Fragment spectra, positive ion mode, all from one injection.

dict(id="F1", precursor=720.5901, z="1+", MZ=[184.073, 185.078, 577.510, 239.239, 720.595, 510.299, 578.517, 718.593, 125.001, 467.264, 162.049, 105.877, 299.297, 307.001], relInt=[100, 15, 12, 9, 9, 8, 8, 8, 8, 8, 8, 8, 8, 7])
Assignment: Level 3: PC O-32:0 | C40H82NO7P | [M+H]+. It comes off at 7.7 min.

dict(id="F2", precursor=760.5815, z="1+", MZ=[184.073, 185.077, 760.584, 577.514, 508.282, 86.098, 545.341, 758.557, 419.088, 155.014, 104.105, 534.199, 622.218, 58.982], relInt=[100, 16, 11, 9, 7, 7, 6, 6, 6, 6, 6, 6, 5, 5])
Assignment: Level 3: PC 34:1 | C42H82NO8P | [M+H]+. It comes off at 7.0 min.

dict(id="F3", precursor=786.5989, z="1+", MZ=[184.072, 786.594, 603.525, 605.547, 732.495, 185.073, 604.536, 66.071, 97.105, 427.863, 164.011, 782.563, 85.101, 703.420], relInt=[100, 13, 12, 12, 9, 9, 9, 8, 7, 7, 7, 7, 7, 7], annotation=["", "C44H85NO8P+ precursor", "", "C39H73O4+", "", "", "", "", "", "", "C4H7NO4P+", "", "C6H13+", ""])
Assignment: Fragments are those of a phosphatidylcholine. Mass fits PC 36:2, C44H84NO8P, as [M+H]+. It comes off at 10.2 min.

dict(id="F4", precursor=760.5801, z="1+", MZ=[184.073, 184.109, 185.079, 121.035, 233.075, 95.090, 203.130, 589.125, 379.664, 758.555, 241.140, 368.060, 531.208, 135.001], relInt=[100, 16, 15, 13, 11, 11, 11, 11, 10, 10, 10, 9, 9, 9], annotation=["", "C6H19NO3P+", "", "", "", "", "C13H17NO+•", "", "", "", "", "", "", ""])
Assignment: [M+H]+ of PC 34:1, C42H82NO8P (rule-based lipid annotation). It comes off at 6.5 min.

dict(id="F5", precursor=813.6837, z="1+", MZ=[184.074, 207.997, 185.078, 757.522, 809.593, 629.544, 126.140, 341.389, 282.275, 96.903, 97.117, 117.091, 120.963, 627.541], relInt=[100, 23, 11, 9, 8, 8, 6, 6, 6, 6, 6, 5, 5, 5], annotation=["", "", "", "", "", "", "", "C22H49N2+", "", "", "", "C6H13O2+", "", ""])
Assignment: [M+H]+ of SM 42:2;O2, C47H93N2O6P (rule-based lipid annotation). It comes off at 10.0 min.

dict(id="F6", precursor=700.5716, z="1+", MZ=[264.269, 520.511, 282.278, 265.273, 502.503, 682.556, 504.511, 252.271, 521.514, 256.265, 357.226, 280.268, 564.600, 112.123], relInt=[100, 21, 16, 16, 14, 13, 12, 12, 9, 8, 7, 7, 7, 6], annotation=["C18H34N+", "C34H66NO2+", "C18H36NO+", "", "", "", "C34H66NO+", "", "", "C16H34NO+", "C19H33O6+", "", "", ""])
Assignment: Lipid: HexCer 18:1;O2/16:0 (C40H77NO8, [M+H]+). It comes off at 10.9 min.

dict(id="F7", precursor=480.3087, z="1+", MZ=[339.290, 340.294, 135.119, 163.144, 337.105, 306.273, 247.240, 191.176, 249.258, 308.322, 82.075, 97.099, 177.159, 149.131], relInt=[100, 27, 27, 20, 18, 16, 13, 13, 13, 13, 12, 12, 12, 11], annotation=["C21H39O3+", "", "", "", "", "", "", "", "C18H33+", "", "", "", "", ""])
Assignment: LPE 18:1, C23H46NO7P, [M+H]+; lysophosphatidylethanolamine by its class-specific fragments. It comes off at 6.7 min.

dict(id="F8", precursor=822.6345, z="1+", MZ=[184.073, 185.081, 391.947, 822.635, 355.927, 425.280, 233.144, 302.800, 229.119, 489.273, 749.907, 184.119, 186.079, 418.885], relInt=[100, 12, 11, 10, 10, 10, 9, 9, 9, 9, 9, 9, 9, 9], annotation=["", "C9H13O4+", "", "C48H89NO7P+ precursor", "", "C24H42O4P+", "", "", "C8H22O5P+", "", "", "", "", ""])
Assignment: [M+H]+ of PC O-40:5, C48H88NO7P (rule-based lipid annotation). It comes off at 8.4 min.

dict(id="F9", precursor=848.6483, z="1+", MZ=[184.073, 782.566, 848.641, 723.525, 589.555, 305.992, 409.186, 337.284, 419.435, 498.906, 643.578, 240.024, 733.515, 768.599], relInt=[100, 18, 14, 14, 11, 11, 11, 11, 11, 11, 11, 10, 10, 10], annotation=["", "", "", "", "C39H73O3+", "", "", "C18H42O3P+", "", "", "C39H80O4P+", "", "C43H74O7P+", "C45H85O7P+•"])
Assignment: [M+H]+ of PC O-42:6, C50H90NO7P (rule-based lipid annotation). Sum composition; the individual chains are not resolved. It comes off at 9.5 min.

dict(id="F10", precursor=550.3851, z="1+", MZ=[184.074, 550.390, 104.107, 125.002, 367.326, 185.074, 258.106, 104.090, 458.998, 105.113, 532.370, 186.084, 300.322, 231.085], relInt=[100, 71, 61, 33, 25, 16, 14, 14, 13, 12, 12, 12, 12, 12], annotation=["", "C28H57NO7P+ precursor", "C5H14NO+", "", "C26H41N+•", "", "", "", "", "", "", "", "", ""])
Assignment: lysophosphatidylcholine; LPC 20:1; C28H56NO7P; [M+H]+. It comes off at 7.5 min.

dict(id="F11", precursor=647.5081, z="1+", MZ=[184.072, 229.040, 454.291, 86.098, 509.448, 185.074, 258.816, 618.949, 302.168, 125.003, 510.521, 569.484, 223.027, 337.102], relInt=[100, 16, 16, 16, 15, 14, 14, 13, 13, 12, 12, 12, 12, 12], annotation=["", "", "", "C5H12N+", "", "", "", "", "", "", "C33H68NO2+", "C33H66N2O3P+ (loss of C2H6O3)", "", ""])
Assignment: Lipid: SM 30:1;O2 (C35H71N2O6P, [M+H]+). It comes off at 9.0 min.

dict(id="F12", precursor=794.6003, z="1+", MZ=[184.071, 606.549, 339.289, 256.911, 607.553, 168.066, 735.550, 265.253, 605.546, 138.053, 329.055, 104.108, 498.084, 419.263], relInt=[100, 32, 15, 13, 13, 13, 13, 12, 11, 11, 11, 10, 10, 10], annotation=["", "", "C21H39O3+", "", "", "C8H10NO3+", "", "C18H33O+", "", "", "", "", "", ""])
Assignment: ether phosphatidylcholine; PC O-38:5; C46H84NO7P; [M+H]+. It comes off at 7.8 min.

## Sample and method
Organism: Homo sapiens
Mass spectrometer: maXis
Preparation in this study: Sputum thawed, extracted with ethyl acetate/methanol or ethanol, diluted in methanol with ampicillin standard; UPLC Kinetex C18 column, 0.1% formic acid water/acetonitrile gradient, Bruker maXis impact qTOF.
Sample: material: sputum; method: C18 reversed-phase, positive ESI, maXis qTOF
Study: Cross Sectional CF Sputum Samples
Keywords: cystic fibrosis, sputum
Repository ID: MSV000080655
